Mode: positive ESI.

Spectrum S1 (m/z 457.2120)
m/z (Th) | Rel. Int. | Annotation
223.087 | 100 | C14H11N2O+
224.094 | 94 | C14H12N2O+•
225.102 | 53 | C14H13N2O+
236.094 | 12 | C15H12N2O+•
238.110 | 12 | C15H14N2O+•
421.192 | 22 | C28H25N2O2+ (2 H2O lost)
439.202 | 59 | C28H27N2O3+ (H2O lost)
440.206 | 19 | 
455.197 | 10 | 
457.213 | 83 | precursor
Assignment: Ion formula probably C28H29N2O4+. RT = 1165 s

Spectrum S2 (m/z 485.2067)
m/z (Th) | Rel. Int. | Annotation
207.056 | 57 | C13H7N2O+
208.059 | 8 | 
223.087 | 100 | C14H11N2O+
224.092 | 21 | 
225.066 | 38 | C13H9N2O2+
225.103 | 14 | C14H13N2O+
236.095 | 12 | C15H12N2O+•
325.134 | 8 | C22H17N2O+ (C7H12O4 lost)
435.172 | 9 | C28H23N2O3+ (CH6O2 lost)
467.197 | 19 | C29H27N2O4+ (H2O lost)
Assignment: Ion C29H29N2O5+, likely [M+H]+ of C29H28N2O5; structure open. RT = 1179 s

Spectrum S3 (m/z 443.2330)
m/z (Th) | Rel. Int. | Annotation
197.108 | 35 | C13H13N2+
223.124 | 22 | C15H15N2+
225.103 | 35 | C14H13N2O+
251.119 | 29 | C16H15N2O+ (C12H16O2 lost)
423.208 | 47 | 
424.211 | 22 | 
425.223 | 100 | C28H29N2O2+ (H2O lost)
426.227 | 27 | 
441.218 | 34 | 
443.234 | 67 | precursor
Assignment: The ion is C28H31N2O3+. RT = 1152 s

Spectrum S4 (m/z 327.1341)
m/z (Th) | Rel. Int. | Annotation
195.092 | 6 | C13H11N2+ (C5H8O4 lost)
249.067 | 38 | C15H9N2O2+ (C3H10O2 lost)
251.082 | 67 | C15H11N2O2+ (C3H8O2 lost)
252.085 | 10 | 
265.098 | 11 | C16H13N2O2+ (C2H6O2 lost)
267.077 | 8 | C15H11N2O3+ (C3H8O lost)
269.092 | 17 | C15H13N2O3+ (C3H6O lost)
309.124 | 100 | C18H17N2O3+ (H2O lost)
310.127 | 22 | 
327.135 | 24 | precursor
Assignment: Ion C18H19N2O4+, likely [M+H]+ of C18H18N2O4; structure open. RT = 1152 s

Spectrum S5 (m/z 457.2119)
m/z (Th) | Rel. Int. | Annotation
105.070 | 10 | C8H9+
223.087 | 96 | C14H11N2O+
224.095 | 100 | C14H12N2O+•
225.102 | 56 | C14H13N2O+
237.102 | 9 | C15H13N2O+
238.110 | 10 | C15H14N2O+•
421.192 | 23 | C28H25N2O2+ (2 H2O lost)
439.202 | 65 | C28H27N2O3+ (H2O lost)
440.206 | 21 | 
457.213 | 94 | precursor
Assignment: Ion formula probably C28H29N2O4+. RT = 1169 s

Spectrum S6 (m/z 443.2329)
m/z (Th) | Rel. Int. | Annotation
197.108 | 15 | C13H13N2+
198.115 | 9 | 
223.124 | 15 | C15H15N2+
225.103 | 22 | C14H13N2O+
251.119 | 18 | C16H15N2O+ (C12H16O2 lost)
423.207 | 11 | 
425.223 | 100 | C28H29N2O2+ (H2O lost)
426.227 | 33 | 
441.219 | 8 | 
443.234 | 68 | precursor
Assignment: The ion is C28H31N2O3+. RT = 1155 s

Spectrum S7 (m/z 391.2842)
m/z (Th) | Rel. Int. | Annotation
199.149 | 26 | C15H19+ (C9H20O4 lost)
213.164 | 22 | C16H21+ (C8H18O4 lost)
227.144 | 14 | 
227.180 | 14 | C17H23+ (C7H16O4 lost)
241.159 | 15 | 
319.242 | 31 | C24H31+ (H8O4 lost)
337.253 | 83 | C24H33O+ (3 H2O lost)
338.257 | 22 | 
355.264 | 100 | C24H35O2+ (2 H2O lost)
356.267 | 28 | 
Assignment: The ion is C24H39O4+. Likely class: Steroids and steroid derivatives. RT = 1167 s.
Possible structures (probability): Apocholic acid, CC(CCC(=O)O)C1CCC2=C3CCC4CC(O)CCC4(C)C3CC(O)C21C as [M+H]+, p=26%; 3a,7k-chenodeoxy-cholic-acid, CC(CCC(=O)O)C1CCC2C3C(=O)CC4CC(O)CCC4(C)C3CCC12C as [M+H]+, p=8%; cholic acid, CC(CCC(=O)O)C1CCC2C3C(O)CC4CC(O)CCC4(C)C3CC(O)C12C as [M+H-H2O]+, p=7%; 3alpha,12alpha,15alpha-Trihydroxy-5beta-cholan-24-oic Acid, CC(CCC(=O)O)C1CC(O)C2C3CCC4CC(O)CCC4(C)C3CC(O)C12C as [M+H-H2O]+, p=5%; 3alpha,11beta,12beta-Trihydroxy-5beta-cholan-24-oic Acid, CC(CCC(=O)O)C1CCC2C3CCC4CC(O)CCC4(C)C3C(O)C(O)C12C as [M+H-H2O]+, p=4%; other, p=50%

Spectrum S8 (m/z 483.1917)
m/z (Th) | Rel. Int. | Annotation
207.056 | 12 | C13H7N2O+
321.103 | 15 | C22H13N2O+ (C7H14O4 lost)
335.119 | 13 | C23H15N2O+ (C6H12O4 lost)
377.166 | 39 | C26H21N2O+ (C3H6O4 lost)
378.169 | 11 | 
405.161 | 14 | C27H21N2O2+ (C2H6O3 lost)
423.172 | 100 | C27H23N2O3+ (C2H4O2 lost)
424.175 | 31 | 
465.182 | 21 | C29H25N2O4+ (H2O lost)
483.193 | 25 | precursor
Assignment: Ion C29H27N2O5+, likely [M+H]+ of C29H26N2O5; structure open. RT = 1143 s

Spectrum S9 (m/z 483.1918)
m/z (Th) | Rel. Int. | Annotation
321.103 | 15 | C22H13N2O+ (C7H14O4 lost)
322.109 | 9 | C19H16NO4+ (C10H11NO lost)
335.119 | 12 | C23H15N2O+ (C6H12O4 lost)
377.166 | 44 | C26H21N2O+ (C3H6O4 lost)
378.169 | 13 | 
405.161 | 15 | C27H21N2O2+ (C2H6O3 lost)
423.172 | 100 | C27H23N2O3+ (C2H4O2 lost)
424.175 | 32 | 
465.182 | 21 | C29H25N2O4+ (H2O lost)
483.193 | 24 | precursor
Assignment: Ion C29H27N2O5+, likely [M+H]+ of C29H26N2O5; structure open. RT = 1141 s

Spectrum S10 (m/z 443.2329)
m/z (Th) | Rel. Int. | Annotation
197.108 | 20 | C13H13N2+
198.115 | 10 | 
223.124 | 13 | C15H15N2+
225.103 | 23 | C14H13N2O+
251.118 | 19 | C16H15N2O+ (C12H16O2 lost)
423.208 | 16 | 
425.223 | 100 | C28H29N2O2+ (H2O lost)
426.227 | 32 | 
441.218 | 11 | 
443.234 | 65 | precursor
Assignment: The ion is C28H31N2O3+. RT = 1160 s

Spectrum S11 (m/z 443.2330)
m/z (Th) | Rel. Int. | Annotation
197.108 | 16 | C13H13N2+
198.115 | 8 | 
223.124 | 13 | C15H15N2+
225.103 | 19 | C14H13N2O+
251.119 | 15 | C16H15N2O+ (C12H16O2 lost)
423.208 | 8 | 
425.223 | 100 | C28H29N2O2+ (H2O lost)
426.227 | 32 | 
441.218 | 7 | 
443.234 | 66 | precursor
Assignment: The ion is C28H31N2O3+. RT = 1157 s

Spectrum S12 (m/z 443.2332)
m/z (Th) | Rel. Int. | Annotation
197.108 | 21 | C13H13N2+
198.115 | 10 | C13H14N2+•
223.124 | 17 | C15H15N2+
225.103 | 24 | C14H13N2O+
251.119 | 19 | C16H15N2O+ (C12H16O2 lost)
423.207 | 21 | 
425.223 | 100 | C28H29N2O2+ (H2O lost)
426.227 | 32 | 
441.218 | 18 | 
443.234 | 64 | precursor
Assignment: The ion is C28H31N2O3+. RT = 1154 s

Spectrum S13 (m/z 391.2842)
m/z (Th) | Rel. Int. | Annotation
145.102 | 23 | C11H13+
199.148 | 13 | C15H19+ (C9H20O4 lost)
201.164 | 13 | C15H21+ (C9H18O4 lost)
213.164 | 12 | C16H21+ (C8H18O4 lost)
215.180 | 18 | C16H23+ (C8H16O4 lost)
309.258 | 100 | C23H33+ (CH6O4 lost)
310.262 | 25 | 
337.254 | 20 | C24H33O+ (3 H2O lost)
355.264 | 40 | C24H35O2+ (2 H2O lost)
356.268 | 12 | 
Assignment: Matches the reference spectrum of 12-Ketolithocholic acid. Formula C24H38O4, ion [M+H]+, structure O=C(O)CCC(C)C1CCC2C3CCC4CC(O)CCC4(C)C3CC(=O)C12C. Compound class: Steroids and steroid derivatives. RT = 1185 s

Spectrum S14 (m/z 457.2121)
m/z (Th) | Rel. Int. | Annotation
219.102 | 13 | C13H15O3+
223.087 | 91 | C14H11N2O+
224.094 | 67 | C14H12N2O+•
225.101 | 18 | C11H15NO4+•
238.111 | 24 | C15H14N2O+•
421.192 | 43 | C28H25N2O2+ (2 H2O lost)
422.195 | 14 | 
439.203 | 100 | C28H27N2O3+ (H2O lost)
440.206 | 34 | 
457.213 | 77 | precursor
Assignment: Ion formula probably C28H29N2O4+. RT = 1184 s

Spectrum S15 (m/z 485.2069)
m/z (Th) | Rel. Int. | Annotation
207.056 | 21 | C13H7N2O+
223.087 | 100 | C14H11N2O+
224.092 | 21 | 
225.067 | 13 | C13H9N2O2+
225.102 | 13 | C14H13N2O+
236.095 | 11 | C15H12N2O+•
325.134 | 8 | C22H17N2O+ (C7H12O4 lost)
435.171 | 10 | C28H23N2O3+ (CH6O2 lost)
467.198 | 17 | C29H27N2O4+ (H2O lost)
468.201 | 6 | 
Assignment: Ion C29H29N2O5+, likely [M+H]+ of C29H28N2O5; structure open. RT = 1180 s

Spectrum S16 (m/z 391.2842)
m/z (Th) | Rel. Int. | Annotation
145.102 | 21 | C11H13+
199.149 | 14 | C15H19+ (C9H20O4 lost)
201.164 | 12 | C15H21+ (C9H18O4 lost)
213.165 | 12 | C16H21+ (C8H18O4 lost)
215.180 | 17 | C16H23+ (C8H16O4 lost)
309.259 | 100 | C23H33+ (CH6O4 lost)
310.262 | 27 | 
337.253 | 22 | C24H33O+ (3 H2O lost)
355.264 | 41 | C24H35O2+ (2 H2O lost)
356.267 | 11 | 
Assignment: Neutral formula C24H38O4 ([M+H]+); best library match 12-Ketolithocholic acid, SMILES CC(CCC(=O)O)C1CCC2C3CCC4CC(O)CCC4(C)C3CC(=O)C12C. Compound class: Steroids and steroid derivatives. RT = 1186 s

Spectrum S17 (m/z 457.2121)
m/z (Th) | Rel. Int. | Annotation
223.087 | 100 | C14H11N2O+
224.095 | 98 | C14H12N2O+•
225.102 | 58 | C14H13N2O+
226.106 | 9 | 
237.103 | 9 | C15H13N2O+
238.110 | 11 | C15H14N2O+•
421.193 | 23 | C28H25N2O2+ (2 H2O lost)
439.203 | 67 | C28H27N2O3+ (H2O lost)
440.206 | 19 | 
457.214 | 94 | precursor
Assignment: Ion formula probably C28H29N2O4+. RT = 1166 s

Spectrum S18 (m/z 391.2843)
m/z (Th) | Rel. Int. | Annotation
159.117 | 15 | C12H15+
199.149 | 29 | C15H19+ (C9H20O4 lost)
213.164 | 22 | C16H21+ (C8H18O4 lost)
227.180 | 15 | C17H23+ (C7H16O4 lost)
241.159 | 16 | 
319.243 | 32 | C24H31+ (H8O4 lost)
337.253 | 82 | C24H33O+ (3 H2O lost)
338.257 | 22 | 
355.264 | 100 | C24H35O2+ (2 H2O lost)
356.267 | 27 | 
Assignment: The ion is C24H39O4+. Likely class: Steroids and steroid derivatives. RT = 1165 s.
Possible structures (probability): Apocholic acid, CC(CCC(=O)O)C1CCC2=C3CCC4CC(O)CCC4(C)C3CC(O)C21C as [M+H]+, p=26%; 3a,7k-chenodeoxy-cholic-acid, CC(CCC(=O)O)C1CCC2C3C(=O)CC4CC(O)CCC4(C)C3CCC12C as [M+H]+, p=5%; cholic acid, CC(CCC(=O)O)C1CCC2C3C(O)CC4CC(O)CCC4(C)C3CC(O)C12C as [M+H-H2O]+, p=5%; 3alpha,12alpha,15alpha-Trihydroxy-5beta-cholan-24-oic Acid, CC(CCC(=O)O)C1CC(O)C2C3CCC4CC(O)CCC4(C)C3CC(O)C12C as [M+H-H2O]+, p=3%; 3alpha,11beta,12beta-Trihydroxy-5beta-cholan-24-oic Acid, CC(CCC(=O)O)C1CCC2C3CCC4CC(O)CCC4(C)C3C(O)C(O)C12C as [M+H-H2O]+, p=3%; other, p=58%

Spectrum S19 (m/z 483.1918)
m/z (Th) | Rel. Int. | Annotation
225.067 | 12 | C13H9N2O2+
321.103 | 14 | C22H13N2O+ (C7H14O4 lost)
335.118 | 14 | C23H15N2O+ (C6H12O4 lost)
377.166 | 40 | C26H21N2O+ (C3H6O4 lost)
378.169 | 12 | 
405.161 | 13 | C27H21N2O2+ (C2H6O3 lost)
423.172 | 100 | C27H23N2O3+ (C2H4O2 lost)
424.175 | 30 | 
465.183 | 19 | C29H25N2O4+ (H2O lost)
483.193 | 23 | precursor
Assignment: Ion C29H27N2O5+, likely [M+H]+ of C29H26N2O5; structure open. RT = 1138 s

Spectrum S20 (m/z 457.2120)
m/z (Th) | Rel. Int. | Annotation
223.087 | 87 | C14H11N2O+
224.094 | 66 | C14H12N2O+•
225.101 | 17 | C11H15NO4+•
238.111 | 23 | C15H14N2O+•
421.192 | 43 | C28H25N2O2+ (2 H2O lost)
422.196 | 13 | 
424.179 | 14 | C27H24N2O3+•
439.203 | 100 | C28H27N2O3+ (H2O lost)
440.206 | 32 | 
457.213 | 77 | precursor
Assignment: Ion formula probably C28H29N2O4+. RT = 1186 s

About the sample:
Organism or sample type: Pseudomonas aurantiaca
Mass spectrometer: maXis
Preparation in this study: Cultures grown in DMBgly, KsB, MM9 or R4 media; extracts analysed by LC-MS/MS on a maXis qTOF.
Sample: strain: PB-St2; medium: KsB
Data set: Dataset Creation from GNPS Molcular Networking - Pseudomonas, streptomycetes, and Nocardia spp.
